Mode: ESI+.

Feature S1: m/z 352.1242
55.0549,214(C4H7+) 57.0705,92(C4H9+) 60.0450,197(C2H6NO+) 67.0547,288(C5H7+) 68.0501,93(C4H6N+) 69.0703,104(C5H9+) 72.0813,269(C4H10N+) 79.0547,101(C6H7+) 81.0704,278(C6H9+) 83.0859,78(C6H11+) 84.0448,97(C4H6NO+) 95.0857,182(C7H11+) 110.0603,97(C6H8NO+) 112.0393,192(C5H6NO2+) 121.0285,653(C7H5O2+) 123.0440,100(C7H7O2+) 150.0547,78(C8H8NO2+) 151.0388,173(C8H7O3+) 167.0337,316(C8H7O4+ loss of C5H15NO6) 178.0496,103(C9H8NO3+ loss of C4H14O7) 179.0341,249(C9H7O4+ loss of C4H15NO6) 196.0605,77 197.0444,231 214.0710,87(C9H12NO5+ loss of C4H10O5) 256.0807,83(C11H14NO6+ loss of C2H8O4) 274.0912,999(C11H16NO7+ loss of C2H6O3) 275.0952,102 334.1128,238(C13H20NO9+ loss of H2O)
Ion C13H22NO10+, likely [M+H]+ of C13H21NO10; structure open. Likely class: Organooxygen compounds. Retention 6.8 min.
Candidates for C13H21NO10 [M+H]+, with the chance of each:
- N-Acetyl-9-O-acetylneuraminic acid, CC(=O)NC1C(O)CC(O)(C(=O)O)OC1C(O)C(O)COC(C)=O, p=0.12
- CC(=O)NC1C(OC(C)=O)CC(O)(C(=O)O)OC1C(O)C(O)CO, p=0.10
- 7-O-Acetyl-N-acetylneuraminic acid, CC(=O)NC1C(O)CC(O)(C(=O)O)OC1C(OC(C)=O)C(O)CO, p=0.04
- CC(=O)NC1C(O)CC(OC(C)=O)(C(=O)O)OC1C(O)C(O)CO, p=0.03
- none of these, p=0.71

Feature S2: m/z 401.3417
55.0549,57(C4H7+) 57.0705,135(C4H9+) 67.0547,149(C5H7+) 69.0703,155(C5H9+) 71.0861,66(C5H11+) 79.0546,53(C6H7+) 81.0704,389(C6H9+) 83.0861,104(C6H11+) 85.1018,49(C6H13+) 91.0546,47(C7H7+) 93.0703,164(C7H9+) 95.0858,394(C7H11+) 97.1016,49(C7H13+) 105.0701,127(C8H9+) 107.0857,145(C8H11+) 109.1015,109(C8H13+) 119.0858,55(C9H11+) 121.1017,48(C9H13+) 133.1014,69(C10H13+) 135.1166,66(C10H15+) 143.0859,44(C11H11+) 145.1014,58(C11H13+) 157.1012,67(C12H13+) 159.1165,47(C12H15+) 175.1117,146(C12H15O+) 383.3297,133(C27H43O+ loss of H2O) 385.3456,42 401.3408,999(C27H45O2+ (precursor))
Ion C27H45O2+, likely [M+H]+ of C27H44O2; structure open. Likely class: Steroids and steroid derivatives. Retention 6.9 min.
Candidates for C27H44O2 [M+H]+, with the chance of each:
- 7-Oxocholesterol, CC(C)CCCC(C)C1CCC2C3C(=O)C=C4CC(O)CCC4(C)C3CCC12C, p=0.30
- 7-Dehydrocholesterol 5,6-oxide, CC(C)CCCC(C)C1CCC2C3=CC4OC45CC(O)CCC5(C)C3CCC21C, p=0.08
- C=C1CC(O)C(O)CC1=CC=C1CCCC2(C)C1CCC2C(C)CCCC(C)C, p=0.06
- alfacalcidol, C=C1C(=CC=C2CCCC3(C)C2CCC3C(C)CCCC(C)C)CC(O)CC1O, p=0.06
- CC(C)CCCC(C)C1CCC2C3CC(=O)C4C(=O)CCCC4(C)C3CCC12C, p=0.04
- none of these, p=0.46

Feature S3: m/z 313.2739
55.0549,135(C4H7+) 57.0341,200(C3H5O+) 57.0705,566(C4H9+) 67.0547,208(C5H7+) 69.0704,202(C5H9+) 71.0860,351(C5H11+) 74.0604,29 81.0704,269(C6H9+) 83.0860,222(C6H11+) 84.9599,90 85.1016,195(C6H13+) 91.0546,282(C7H7+) 93.0701,75(C7H9+) 95.0859,266(C7H11+) 97.1013,104(C7H13+) 105.0336,91 105.0703,37(C8H9+) 107.0854,35(C8H11+) 109.1012,171(C8H13+) 119.0856,25(C9H11+ loss of C10H26O3) 121.1011,61(C9H13+ loss of C10H24O3) 123.1170,87(C9H15+ loss of C10H22O3) 131.0853,24(C10H11+ loss of C9H26O3) 137.1320,25(C10H17+ loss of C9H20O3) 149.0234,89 149.0595,148 239.2374,28(C16H31O+ loss of C3H6O2) 313.2731,999(C19H37O3+ (precursor))
Composition C19H37O3+; not identified further. Retention 6.9 min.

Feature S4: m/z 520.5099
52.0599,30 55.0550,152(C4H7+) 57.0705,56(C4H9+) 60.0450,55(C2H6NO+) 67.0548,179(C5H7+) 69.0704,153(C5H9+) 71.0972,73 79.0547,148(C6H7+) 81.0705,192(C6H9+) 82.0241,35 82.0656,251(C5H8N+) 83.0858,64(C6H11+) 84.0810,53(C5H10N+) 93.0700,128(C7H9+) 95.0861,62(C7H11+) 109.1012,45(C8H13+) 121.1013,45(C9H13+) 143.8607,40 252.2678,74(C17H34N+) 264.2677,999(C18H34N+) 265.2720,170 280.2633,161(C18H34NO+) 282.2797,66(C18H36NO+) 502.4976,244(C34H64NO+ loss of H2O) 503.5034,65 520.5079,459(C34H66NO2+ (precursor))
Head-group and chain ions give ceramide: Cer 18:1;O2/16:0, C34H67NO3, [M+H-H2O]+. Retention 6.9 min.

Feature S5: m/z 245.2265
55.0549,159(C4H7+ loss of C14H22) 55.9349,121 57.0705,113(C4H9+ loss of C14H20) 67.0548,430(C5H7+ loss of C13H22) 69.0704,128(C5H9+ loss of C13H20) 70.0656,119 79.0546,250(C6H7+ loss of C12H22) 81.0703,463(C6H9+ loss of C12H20) 84.9600,115 86.0967,123 91.0545,364(C7H7+ loss of C11H22) 93.0702,394(C7H9+ loss of C11H20) 95.0858,469(C7H11+ loss of C11H18) 105.0700,372(C8H9+ loss of C10H20) 107.0856,318(C8H11+ loss of C10H18) 109.1014,152(C8H13+ loss of C10H16) 112.0507,214 119.0855,333(C9H11+ loss of C9H18) 121.1011,331(C9H13+ loss of C9H16) 133.1009,361(C10H13+ loss of C8H16) 135.1168,222(C10H15+ loss of C8H14) 147.1165,265(C11H15+ loss of C7H14) 149.1322,138(C11H17+ loss of C7H12) 161.1321,234(C12H17+ loss of C6H12) 163.1476,146(C12H19+ loss of C6H10) 175.1476,109(C13H19+ loss of C5H10) 243.2105,130 245.2257,999(C18H29+ (precursor))
Precursor ion composition C18H29+; no structure assigned. Retention 6.9 min.

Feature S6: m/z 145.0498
53.0393,68(C4H5+ loss of C2H4O4) 55.0186,63(C3H3O+ loss of C3H6O3) 56.9654,37 57.0341,68(C3H5O+ loss of C3H4O3) 62.9296,58 70.0657,71 71.0497,360(C4H7O+ loss of C2H2O3) 72.0814,60 81.0339,104(C5H5O+ loss of CH2O2 + H2O) 84.0448,92 84.0811,80 84.9601,146 85.0288,62(C4H5O2+ loss of C2H4O2) 91.0545,37 98.0603,246 98.0967,185 99.0443,999(C5H7O2+ loss of CH2O2) 100.0476,65 100.0759,57 116.9721,40 118.0651,59 121.9662,150 122.0192,220 123.9644,80 124.0148,47 127.0390,211(C6H7O3+ loss of H2O) 143.0338,69 145.0493,131(C6H9O4+ (precursor))
Composition C6H9O4+; not identified further. Retention 6.9 min.

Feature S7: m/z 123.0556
53.0392,13(C4H5+ loss of C2H2N2O) 67.0550,18 78.0343,66(C5H4N+ loss of CH3NO) 79.0548,16 80.0499,344(C5H6N+ loss of HNCO) 81.0532,13 81.0702,25 95.0494,58 96.0447,135(C5H6NO+ loss of HCN) 105.0700,17 106.0290,21(C6H4NO+ loss of NH3) 123.0553,999(C6H7N2O+ (precursor))
Level 2: Nicotinamide | C6H6N2O | [M+H]+ | n1cccc(C(N)=O)c1 Could also be Isonicotinamide (NC(=O)c1ccncc1). (Organoheterocyclic compounds > Pyridines and derivatives). Retention 7.0 min.

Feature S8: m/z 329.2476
55.0549,130(C4H7+) 57.0706,284(C4H9+) 67.0548,386(C5H7+) 69.0705,179(C5H9+) 71.0860,180(C5H11+) 72.0813,290 79.0547,256(C6H7+) 81.0703,467(C6H9+) 83.0859,162(C6H11+) 91.0545,316(C7H7+) 93.0702,337(C7H9+) 95.0858,405(C7H11+) 105.0700,213(C8H9+) 107.0857,190(C8H11+) 109.1012,221(C8H13+) 117.0700,163(C9H9+) 119.0856,232(C9H11+) 121.1012,238(C9H13+) 131.0854,213(C10H11+ loss of C12H22O2) 133.1011,209(C10H13+ loss of C12H20O2) 135.1167,123(C10H15+ loss of C12H18O2) 145.1008,181(C11H13+ loss of C11H20O2) 147.1166,142(C11H15+ loss of C11H18O2) 159.1166,114(C12H15+ loss of C10H18O2) 161.1324,103(C12H17+ loss of C10H16O2) 173.1329,107(C13H17+ loss of C9H16O2) 313.2735,163 329.2465,999(C22H33O2+ (precursor))
Composition C22H33O2+; not identified further. Retention 7.0 min.

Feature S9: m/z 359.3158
55.0549,251(C4H7+) 57.0341,108(C3H5O+) 57.0706,999(C4H9+) 58.0739,40 67.0548,371(C5H7+) 68.0581,47 69.0704,279(C5H9+) 71.0861,637(C5H11+) 79.0548,112(C6H7+) 81.0703,492(C6H9+) 83.0859,297(C6H11+) 85.1015,396(C6H13+) 93.0701,46(C7H9+) 95.0858,674(C7H11+) 97.1014,262(C7H13+) 105.0703,84(C8H9+) 107.0857,107(C8H11+) 109.1013,391(C8H13+) 111.1173,152(C8H15+) 121.1013,112(C9H13+) 123.1170,132(C9H15+) 265.2521,44(C18H33O+ loss of C3H10O3) 267.2671,241 268.2709,41 285.2786,105(C18H37O2+ loss of C3H6O2) 339.2887,43 341.3038,691 342.3080,190
Ion C21H43O4+, likely [M+H]+ of C21H42O4; structure open. Likely class: Glycerolipids. Retention 7.0 min.

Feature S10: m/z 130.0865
56.0501,34 69.0704,23 71.9298,24 82.0656,43(C5H8N+ loss of CH4O2) 84.0448,999(C4H6NO+ loss of C2H6O) 84.0812,68(C5H10N+ loss of CH2O2) 85.0481,48 86.0968,373(C5H12N+ loss of CO2) 89.9402,45 107.9506,24 128.0707,26 130.0862,23(C6H12NO2+ (precursor))
Composition C6H12NO2+; not identified further. Retention 7.0 min.

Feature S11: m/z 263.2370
55.0549,249(C4H7+) 57.0705,207(C4H9+) 67.0548,746(C5H7+ loss of C13H24O) 69.0704,307(C5H9+ loss of C13H22O) 71.0861,104(C5H11+ loss of C13H20O) 79.0547,340(C6H7+ loss of C12H24O) 81.0703,999(C6H9+ loss of C12H22O) 83.0858,211(C6H11+ loss of C12H20O) 91.0545,233(C7H7+ loss of C11H24O) 93.0703,358(C7H9+ loss of C11H22O) 95.0858,866(C7H11+ loss of C11H20O) 97.1014,132(C7H13+ loss of C11H18O) 105.0700,248(C8H9+ loss of C10H22O) 107.0857,274(C8H11+ loss of C10H20O) 109.1014,461(C8H13+ loss of C10H18O) 119.0855,231(C9H11+ loss of C9H20O) 121.1011,264(C9H13+ loss of C9H18O) 123.1169,195(C9H15+ loss of C9H16O) 133.1012,203(C10H13+ loss of C8H18O) 135.1166,250(C10H15+ loss of C8H16O) 147.1167,158(C11H15+ loss of C7H16O) 149.1325,158(C11H17+ loss of C7H14O) 161.1321,139(C12H17+ loss of C6H14O) 163.1480,130(C12H19+ loss of C6H12O) 245.2257,497(C18H29+ loss of H2O) 246.2297,113 247.2407,117 263.2362,962(C18H31O+ (precursor))
Composition C18H31O+; not identified further. Likely class: Fatty Acyls. Retention 7.0 min.

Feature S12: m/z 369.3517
55.0549,154(C4H7+) 57.0706,155(C4H9+) 67.0548,283(C5H7+) 69.0704,252(C5H9+) 71.0860,147(C5H11+) 79.0547,128(C6H7+) 81.0703,527(C6H9+) 83.0859,236(C6H11+) 91.0544,151(C7H7+) 93.0702,267(C7H9+) 95.0858,518(C7H11+) 97.1015,128(C7H13+) 105.0701,260(C8H9+) 107.0858,206(C8H11+) 109.1013,434(C8H13+) 119.0855,229(C9H11+) 121.1012,166(C9H13+) 123.1168,151(C9H15+) 133.1011,228(C10H13+) 135.1167,370(C10H15+) 147.1166,559(C11H15+) 149.1323,137(C11H17+) 161.1324,422(C12H17+) 175.1479,186(C13H19+ loss of C14H26) 189.1640,81(C14H21+ loss of C13H24) 203.1787,75 215.1789,72(C16H23+ loss of C11H22) 369.3506,999(C27H45+ (precursor))
Composition C27H45+; not identified further. Likely class: Steroids and steroid derivatives. Retention 7.0 min.

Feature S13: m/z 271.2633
55.0549,252(C4H7+) 56.9654,62 57.0706,501(C4H9+) 67.0548,156(C5H7+) 69.0704,326(C5H9+) 70.0580,82 71.0861,283(C5H11+) 79.0548,94(C6H7+ loss of C11H28O2) 81.0703,201(C6H9+ loss of C11H26O2) 83.0859,200(C6H11+ loss of C11H24O2) 84.9600,179 85.1015,78(C6H13+ loss of C11H22O2) 91.0544,78 93.0701,88(C7H9+ loss of C10H26O2) 95.0857,217(C7H11+ loss of C10H24O2) 97.0650,62(C6H9O+ loss of C11H26O) 97.1015,127(C7H13+ loss of C10H22O2) 103.0756,192(C5H11O2+ loss of C12H24) 107.0858,97(C8H11+ loss of C9H24O2) 109.1012,130(C8H13+ loss of C9H22O2) 117.0910,118(C6H13O2+ loss of C11H22) 121.1013,91(C9H13+ loss of C8H22O2) 135.1168,73(C10H15+ loss of C7H20O2) 174.9002,87 190.8929,68 217.1946,69 248.9008,73 271.2629,999(C17H35O2+ (precursor))
Ion C17H35O2+, likely [M+H]+ of C17H34O2; structure open. Likely class: Fatty Acyls. Retention 7.0 min.

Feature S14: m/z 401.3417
55.0549,43(C4H7+) 57.0705,63(C4H9+) 67.0548,139(C5H7+) 69.0704,164(C5H9+) 71.0862,44(C5H11+) 79.0547,62(C6H7+) 81.0703,288(C6H9+) 83.0859,108(C6H11+) 91.0548,45(C7H7+) 93.0700,136(C7H9+) 95.0858,352(C7H11+) 97.1017,45(C7H13+) 105.0697,97(C8H9+) 107.0859,148(C8H11+) 109.1013,152(C8H13+) 119.0857,59(C9H11+) 123.1167,48(C9H15+) 131.0849,42(C10H11+) 133.1012,42(C10H13+) 135.1170,41(C10H15+) 145.1008,50(C11H13+) 147.1171,106(C11H15+) 157.1017,62(C12H13+) 159.1165,100(C12H15+) 161.1330,40(C12H17+) 175.1116,112(C12H15O+) 383.3301,143(C27H43O+ loss of H2O) 401.3411,999(C27H45O2+ (precursor))
Ion C27H45O2+, likely [M+H]+ of C27H44O2; structure open. Likely class: Steroids and steroid derivatives. Retention 7.0 min.
Candidates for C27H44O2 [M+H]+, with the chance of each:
- 7-Oxocholesterol, CC(C)CCCC(C)C1CCC2C3C(=O)C=C4CC(O)CCC4(C)C3CCC12C, p=0.30
- 7-Dehydrocholesterol 5,6-oxide, CC(C)CCCC(C)C1CCC2C3=CC4OC45CC(O)CCC5(C)C3CCC21C, p=0.08
- C=C1CC(O)C(O)CC1=CC=C1CCCC2(C)C1CCC2C(C)CCCC(C)C, p=0.06
- alfacalcidol, C=C1C(=CC=C2CCCC3(C)C2CCC3C(C)CCCC(C)C)CC(O)CC1O, p=0.06
- CC(C)CCCC(C)C1CCC2C3CC(=O)C4C(=O)CCCC4(C)C3CCC12C, p=0.04
- none of these, p=0.46

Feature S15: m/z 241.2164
55.0549,585(C4H7+ loss of C11H22O2) 56.9654,169 57.0705,918(C4H9+ loss of C11H20O2) 67.0548,645(C5H7+ loss of C10H22O2) 69.0705,664(C5H9+ loss of C10H20O2) 70.0655,171 71.0861,441(C5H11+ loss of C10H18O2) 79.0547,240(C6H7+ loss of C9H22O2) 81.0703,917(C6H9+ loss of C9H20O2) 83.0860,406(C6H11+ loss of C9H18O2) 84.0446,225 84.9600,315 85.1016,189(C6H13+ loss of C9H16O2) 86.0967,204 91.0545,214(C7H7+ loss of C8H22O2) 93.0701,297(C7H9+ loss of C8H20O2) 95.0858,999(C7H11+ loss of C8H18O2) 97.1014,276(C7H13+ loss of C8H16O2) 105.0700,191(C8H9+ loss of C7H20O2) 107.0857,214(C8H11+ loss of C7H18O2) 109.1012,395(C8H13+ loss of C7H16O2) 121.1011,170(C9H13+ loss of C6H16O2) 123.1169,202(C9H15+ loss of C6H14O2) 133.1014,179 135.1166,203 170.9134,202 193.9299,237 241.2154,247(C15H29O2+ (precursor))
The ion is best explained as C15H29O2+. Retention 7.0 min.

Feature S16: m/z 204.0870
55.0550,125(C4H7+ loss of C4H7NO5) 55.9351,241 56.9655,134 60.0451,999(C2H6NO+ loss of C6H8O4) 67.0548,204(C5H7+ loss of C3H7NO5) 72.0812,135(C4H10N+ loss of C4H4O5) 79.0547,211(C6H7+ loss of C2H7NO5) 81.0703,163(C6H9+ loss of C2H5NO5) 84.0449,301(C4H6NO+ loss of C4H8O4) 84.9601,153 86.0969,125(C5H12N+ loss of C3H2O5) 91.0547,281(C7H7+ loss of CH7NO5) 93.0704,226(C7H9+ loss of CH5NO5) 95.0858,189(C7H11+ loss of CH3NO5) 105.0699,200 107.0860,188 117.0700,128 119.0856,146 121.1012,134 126.0550,277(C6H8NO2+ loss of C2H6O3) 128.9508,245 130.9664,139 133.1009,143 138.0548,235(C7H8NO2+ loss of CH6O3) 144.0655,146(C6H10NO3+ loss of C2H4O2) 148.9767,121 163.9402,140 204.0866,138(C8H14NO5+ (precursor))
Composition C8H14NO5+; not identified further. Retention 7.1 min.
Candidates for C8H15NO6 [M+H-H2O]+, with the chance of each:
- N-Acetyl-glucopyranosylamine, CC(=O)NC1OC(CO)C(O)C(O)C1O, p=0.07
- N-acetylglucosamine, CC(=O)NC1C(O)OC(CO)C(O)C1O, p=0.03
- none of these, p=0.90

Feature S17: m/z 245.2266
55.0549,189(C4H7+ loss of C14H22) 57.0706,167(C4H9+ loss of C14H20) 67.0548,337(C5H7+ loss of C13H22) 69.0704,170(C5H9+ loss of C13H20) 79.0548,259(C6H7+ loss of C12H22) 81.0704,470(C6H9+ loss of C12H20) 83.0860,102(C6H11+ loss of C12H18) 84.9600,114 86.0967,108 91.0545,368(C7H7+ loss of C11H22) 93.0702,432(C7H9+ loss of C11H20) 95.0858,373(C7H11+ loss of C11H18) 105.0701,343(C8H9+ loss of C10H20) 107.0856,301(C8H11+ loss of C10H18) 109.1012,196(C8H13+ loss of C10H16) 112.0507,276 113.0347,163 119.0856,337(C9H11+ loss of C9H18) 121.1012,320(C9H13+ loss of C9H16) 131.0854,97(C10H11+ loss of C8H18) 133.1012,340(C10H13+ loss of C8H16) 135.1167,284(C10H15+ loss of C8H14) 147.1167,219(C11H15+ loss of C7H14) 149.1322,216(C11H17+ loss of C7H12) 161.1324,214(C12H17+ loss of C6H12) 163.1474,103 175.1482,170(C13H19+ loss of C5H10) 245.2257,999(C18H29+ (precursor))
Level 4: C18H29+. Retention 7.1 min.

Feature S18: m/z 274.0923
55.0550,121(C4H7+) 57.0707,254(C4H9+) 60.0451,241(C2H6NO+) 67.0547,294(C5H7+) 69.0706,132(C5H9+) 79.0547,156(C6H7+ loss of C5H9NO7) 81.0703,228(C6H9+ loss of C5H7NO7) 84.9602,190 91.0546,128(C7H7+ loss of C4H9NO7) 93.0701,158(C7H9+ loss of C4H7NO7) 95.0496,139(C6H7O+ loss of C5H9NO6) 95.0859,213(C7H11+ loss of C4H5NO7) 96.0446,130(C5H6NO+ loss of C6H10O6) 105.0701,142(C8H9+ loss of C3H7NO7) 107.0854,130(C8H11+ loss of C3H5NO7) 109.1012,124(C8H13+ loss of C3H3NO7) 119.0858,140(C9H11+ loss of C2H5NO7) 121.0284,999(C7H5O2+ loss of C4H11NO5) 123.0443,123(C7H7O2+ loss of C4H9NO5) 150.0552,145(C8H8NO2+ loss of C3H8O5) 151.0390,174(C8H7O3+ loss of C3H9NO4) 166.0493,80(C8H8NO3+ loss of C3H8O4) 167.0340,425(C8H7O4+ loss of C3H9NO3) 179.0337,170(C9H7O4+ loss of C2H9NO3) 196.0597,180 197.0446,312(C9H9O5+ loss of C2H7NO2) 272.2665,269 274.0921,519(C11H16NO7+ (precursor))
Composition C11H16NO7+; not identified further. Retention 7.1 min.

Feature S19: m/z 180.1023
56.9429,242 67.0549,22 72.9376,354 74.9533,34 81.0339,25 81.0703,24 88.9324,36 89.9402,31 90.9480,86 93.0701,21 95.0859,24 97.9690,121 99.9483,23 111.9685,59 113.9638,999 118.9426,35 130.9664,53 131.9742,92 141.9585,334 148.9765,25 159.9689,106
Unknown. Retention 7.1 min.

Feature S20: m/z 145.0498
53.0394,70(C4H5+ loss of C2H4O4) 55.0186,55(C3H3O+ loss of C3H6O3) 55.0549,37 56.0500,36 57.0340,47(C3H5O+ loss of C3H4O3) 62.9295,36 70.0658,67 71.0497,319(C4H7O+ loss of C2H2O3) 72.0814,62 81.0339,94(C5H5O+ loss of CH2O2 + H2O) 84.0448,92 84.0810,89 84.9601,180 85.0287,36 91.0544,43 98.0604,267 98.0967,155 99.0443,999(C5H7O2+ loss of CH2O2) 100.0477,63 100.0758,64 118.0650,44 121.9662,143 122.0193,198 123.9642,56 124.0149,55 127.0390,214(C6H7O3+ loss of H2O) 143.0341,54 145.0493,115(C6H9O4+ (precursor))
Composition C6H9O4+; not identified further. Retention 7.1 min.

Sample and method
Organism or sample type: Mus musculus
MS platform: Q Exactive Plus
Health: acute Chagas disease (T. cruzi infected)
Treatment: benznidazole
Time: 10 days of treatment
Material: large intestine tissue
Intestine segment position: A
Dataset: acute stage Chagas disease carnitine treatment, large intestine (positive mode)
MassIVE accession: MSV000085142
